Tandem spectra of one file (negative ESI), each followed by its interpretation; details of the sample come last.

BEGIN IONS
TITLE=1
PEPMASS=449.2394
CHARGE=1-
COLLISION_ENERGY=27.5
59.0138 999 C2H3O2-
389.2183 101 C19H33O8- loss of C2H4O2
71.0139 61 C3H3O2-
161.0458 58 C6H9O5-
101.0246 41 C4H5O3-
259.0610 38
89.0245 36
113.0247 32
85.0296 28
227.1657 27
61.9883 22
287.0560 20
END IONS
Composition C21H37O10-; not identified further. Estimated probability 1.00.
Ranked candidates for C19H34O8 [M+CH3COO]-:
7-Megastigmene-3,6,9-triol 9-glucoside, CC(C=CC1(O)C(C)CC(O)CC1(C)C)OC1OC(CO)C(O)C(O)C1O, p=0.09
Rehmaionoside B, CC(O)C=CC1(O)C(C)(C)CCCC1(C)OC1OC(CO)C(O)C(O)C1O, p=0.04
something else, p=0.87

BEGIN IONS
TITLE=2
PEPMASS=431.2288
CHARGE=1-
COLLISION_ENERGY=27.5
59.0138 999 C2H3O2-
174.0172 54
71.0139 43 C3H3O2-
101.0245 24
85.0296 20
125.0246 20
168.0065 20
END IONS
Composition C21H35O9-; not identified further. Estimated probability 1.00.

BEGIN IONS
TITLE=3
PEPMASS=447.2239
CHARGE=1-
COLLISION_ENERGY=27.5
59.0138 999 C2H3O2-
387.2029 112 C19H31O8- loss of C2H4O2
71.0139 101 C3H3O2-
447.2246 76 precursor
101.0246 70 C4H5O3-
89.0246 55 C3H5O3-
161.0457 47 C6H9O5-
113.0247 45 C5H5O3-
85.0295 35
285.0409 30
119.0355 28
61.9883 23
73.0295 22
225.1501 21
END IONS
Composition C21H35O10-; not identified further. Class: Prenol lipids. Estimated probability 1.00.

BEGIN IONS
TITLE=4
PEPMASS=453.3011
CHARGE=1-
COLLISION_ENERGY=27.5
453.3009 999 precursor
409.3113 180 C28H41O2- loss of CO2
407.2954 43 C28H39O2- loss of CH2O2
410.3141 37
391.3002 12 C28H39O- loss of CH2O3
363.2699 9 C26H35O- loss of C3H6O3
408.2982 7
END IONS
Composition C29H41O4-; not identified further. Estimated probability 0.99.

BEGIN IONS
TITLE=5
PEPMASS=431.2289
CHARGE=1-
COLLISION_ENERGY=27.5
59.0138 999 C2H3O2-
135.0302 207 C4H7O5-
72.9931 188 C2HO3-
61.9883 133
75.0087 54 C2H3O3-
191.0197 54 C6H7O7-
431.2279 34 precursor
71.0139 31
87.0088 28
89.0245 25
371.2090 22
101.0249 21
161.0459 21
334.0714 20
END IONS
Composition C21H35O9-; not identified further. Estimated probability 1.00.

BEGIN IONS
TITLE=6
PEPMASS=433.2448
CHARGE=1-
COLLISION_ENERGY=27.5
59.0138 999 C2H3O2-
61.9883 190
373.2234 42 C19H33O7- loss of C2H4O2
71.0139 28
161.0458 28
END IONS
Composition C21H37O9-; not identified further. Estimated probability 0.99.

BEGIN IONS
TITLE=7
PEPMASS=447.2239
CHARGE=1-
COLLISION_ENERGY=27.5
59.0138 999 C2H3O2-
387.2029 112 C19H31O8- loss of C2H4O2
71.0139 101 C3H3O2-
447.2246 76 precursor
101.0246 70 C4H5O3-
89.0246 55 C3H5O3-
161.0457 47 C6H9O5-
113.0247 45 C5H5O3-
85.0295 35
285.0409 30
119.0355 28
61.9883 23
73.0295 22
225.1501 21
END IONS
Composition C21H35O10-; not identified further. Class: Prenol lipids. Estimated probability 1.00.

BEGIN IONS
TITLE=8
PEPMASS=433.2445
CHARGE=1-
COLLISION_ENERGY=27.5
59.0138 999 C2H3O2-
373.2238 43 C19H33O7- loss of C2H4O2
71.0139 24
101.0246 24
161.0458 20
END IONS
Composition C21H37O9-; not identified further. Estimated probability 0.99.

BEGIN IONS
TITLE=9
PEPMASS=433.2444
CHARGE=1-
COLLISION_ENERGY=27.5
59.0138 999 C2H3O2-
71.0139 41 C3H3O2-
373.2248 38
433.2461 28 precursor
101.0246 26
85.0298 23
161.0459 20
END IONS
Composition C21H37O9-; not identified further. Estimated probability 0.99.

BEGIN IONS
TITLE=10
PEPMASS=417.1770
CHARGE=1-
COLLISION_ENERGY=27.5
417.1767 999 precursor
167.1079 749 C10H15O2-
59.0138 430 C2H3O2-
249.0615 374 C9H13O8- loss of C10H16O2
113.0247 331 C5H5O3-
75.0088 268 C2H3O3-
85.0296 257 C4H5O2-
71.0139 217 C3H3O2-
99.0090 126 C4H3O3-
87.0089 96 C3H3O3-
72.9931 74 C2HO3-
95.0141 73 C5H3O2-
267.0721 66 C9H15O9- loss of C10H14O
89.0245 53 C3H5O3-
END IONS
Composition C19H29O10-; not identified further. Estimated probability 0.99.

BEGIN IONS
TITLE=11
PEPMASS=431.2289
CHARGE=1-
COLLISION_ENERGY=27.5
59.0138 999 C2H3O2-
89.0246 56 C3H5O3-
71.0139 39
END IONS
Composition C21H35O9-; not identified further. Estimated probability 1.00.

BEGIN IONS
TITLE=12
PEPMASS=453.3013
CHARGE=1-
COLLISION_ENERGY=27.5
453.3009 999 precursor
409.3113 179 C28H41O2- loss of CO2
410.3146 33
407.2954 29 C28H39O2- loss of CH2O2
135.0818 6
408.2984 6
END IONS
Composition C29H41O4-; not identified further. Estimated probability 0.99.

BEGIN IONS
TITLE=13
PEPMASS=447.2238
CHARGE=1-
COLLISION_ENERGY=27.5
59.0138 999 C2H3O2-
387.2026 136 C19H31O8- loss of C2H4O2
71.0138 103 C3H3O2-
161.0458 81 C6H9O5-
101.0245 79 C4H5O3-
89.0245 63 C3H5O3-
447.2256 55 precursor
113.0246 47 C5H5O3-
85.0296 40 C4H5O2-
73.0294 34
119.0352 32
225.1499 25
END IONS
Composition C21H35O10-; not identified further. Class: Prenol lipids. Estimated probability 1.00.

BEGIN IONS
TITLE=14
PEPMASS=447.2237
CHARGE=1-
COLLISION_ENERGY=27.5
447.2232 999 precursor
71.0139 317 C3H3O2-
101.0246 283 C4H5O3-
315.1814 265 C16H27O6- loss of C5H8O4
85.0296 159 C4H5O2-
59.0138 156 C2H3O2-
161.0458 156 C6H9O5-
73.0295 147 C3H5O2-
113.0246 136 C5H5O3-
99.0089 64 C4H3O3-
83.0140 52 C4H3O2-
89.0246 48 C3H5O3-
159.0301 35 C6H7O5-
61.9883 34
END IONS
Composition C21H35O10-; not identified further. Class: Prenol lipids. Estimated probability 1.00.

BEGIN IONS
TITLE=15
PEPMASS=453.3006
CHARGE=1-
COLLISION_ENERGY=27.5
453.3003 999 precursor
379.3017 34 C27H39O- loss of C2H2O3
323.2379 22 C23H31O- loss of C6H10O3
391.2998 17
409.3120 13 C28H41O2- loss of CO2
61.9882 12
407.2946 9
59.0137 8 C2H3O2-
97.0661 8 C6H9O-
363.2697 8 C26H35O- loss of C3H6O3
389.2828 8
324.2429 5
356.3310 5
435.2896 5
END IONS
Composition C29H41O4-; not identified further. Estimated probability 1.00.

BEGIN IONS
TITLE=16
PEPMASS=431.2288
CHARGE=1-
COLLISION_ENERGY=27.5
59.0138 999 C2H3O2-
174.0171 72
71.0139 52 C3H3O2-
101.0246 32
125.0246 30
61.9883 29
113.0247 25
88.9882 24
168.0066 24
85.0296 23
89.0246 21
END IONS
Composition C21H35O9-; not identified further. Estimated probability 1.00.

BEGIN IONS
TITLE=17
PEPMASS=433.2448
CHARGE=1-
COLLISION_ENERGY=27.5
59.0138 999 C2H3O2-
61.9884 174
373.2233 67 C19H33O7- loss of C2H4O2
71.0139 45 C3H3O2-
271.0612 41
161.0458 31
101.0246 30
151.0040 28
END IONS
Composition C21H37O9-; not identified further. Estimated probability 0.99.

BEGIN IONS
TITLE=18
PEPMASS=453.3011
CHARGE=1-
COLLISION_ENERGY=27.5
453.3010 999 precursor
341.2490 15 C23H33O2- loss of C6H8O2
409.3119 14 C28H41O2- loss of CO2
393.2788 7
123.0821 6 C8H11O-
135.0816 6 C9H11O-
256.2370 5
407.2964 5 C28H39O2- loss of CH2O2
END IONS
Composition C29H41O4-; not identified further. Estimated probability 1.00.

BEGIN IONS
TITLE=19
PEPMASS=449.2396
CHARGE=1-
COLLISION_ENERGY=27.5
59.0138 999 C2H3O2-
389.2181 219 C19H33O8- loss of C2H4O2
61.9883 203
111.0090 188 C5H3O3-
137.0247 161 C7H5O3-
71.0139 148 C3H3O2-
101.0246 116 C4H5O3-
161.0458 116 C6H9O5-
85.0296 100 C4H5O2-
93.0347 90 C6H5O-
173.0093 86 C6H5O6-
113.0247 72 C5H5O3-
89.0245 69 C3H5O3-
287.0562 66
END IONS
Composition C21H37O10-; not identified further. Estimated probability 1.00.

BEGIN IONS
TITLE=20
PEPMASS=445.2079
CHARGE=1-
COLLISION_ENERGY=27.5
59.0138 999 C2H3O2-
89.0245 216 C3H5O3-
179.0562 174 C6H11O6-
71.0138 154 C3H3O2-
119.0352 84 C4H7O4-
113.0245 60 C5H5O3-
101.0247 55 C4H5O3-
143.0352 39
161.0453 36
83.0503 29
85.0295 28
END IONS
Ion C21H33O10-, likely [M-H]- of C21H34O10; structure open. Class: Prenol lipids. Estimated probability 0.73.
Ranked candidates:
CC(C=CC1(O)C(C)(C)CC(OC2OC(CO)C(O)C(O)C2O)CC1(C)O)=CC(=O)O as [M-H]-, p=0.05
CC(=O)C=CC=C1C(C)(C)CC(OC2OC(CO)C(O)C(O)C2O)CC1(C)O as [M+HCOO]-, p=0.04
CC(=CCC(COC1OC(CO)C(O)C(O)C1O)C(C)C(=O)O)CC1CC(C)C(=O)O1 as [M-H]-, p=0.03
something else, p=0.88

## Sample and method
Study organism: Ziziphus jujuba
Instrument: Q Exactive
Dataset: Reference metabolome of Ziziphus jujuba, several tissues, redundant spectra removed
